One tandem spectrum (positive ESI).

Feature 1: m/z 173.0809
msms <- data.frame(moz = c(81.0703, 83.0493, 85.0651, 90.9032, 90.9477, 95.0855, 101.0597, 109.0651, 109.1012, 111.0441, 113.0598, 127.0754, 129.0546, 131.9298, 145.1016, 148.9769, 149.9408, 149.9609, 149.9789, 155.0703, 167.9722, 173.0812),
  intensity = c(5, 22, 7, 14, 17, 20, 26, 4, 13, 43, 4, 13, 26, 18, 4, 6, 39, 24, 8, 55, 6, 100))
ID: Ion formula C8H13O4+; adduct and structure open. Possibly formed in the source. Confidence 0.99. Elutes at 881 s.
Annotated peaks: 173.0812 precursor; 155.0703 C8H11O3+ loss of H2O; 129.0546 C6H9O3+ loss of C2H4O; 127.0754 C7H11O2+ loss of CH2O2; 113.0598 C6H9O2+ loss of C2H4O2; 111.0441 C6H7O2+ loss of C2H6O2; 109.0651 C7H9O+ loss of CH2O2 + H2O; 101.0597 C5H9O2+ loss of C3H4O2; 95.0855 C7H11+ loss of CH2O4; 85.0651 C5H9O+ loss of C3H4O3; 83.0493 C5H7O+ loss of C3H6O3; 81.0703 C6H9+ loss of C2H4O4

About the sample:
Source given for the study: environmental samples
Mass spectrometer: Q Exactive
Setting: coral reef
Material: reef water dissolved organic matter
Title: Moorea2021 Diel PearlJam Recharge
Keywords: Coral reefs, DOM
MassIVE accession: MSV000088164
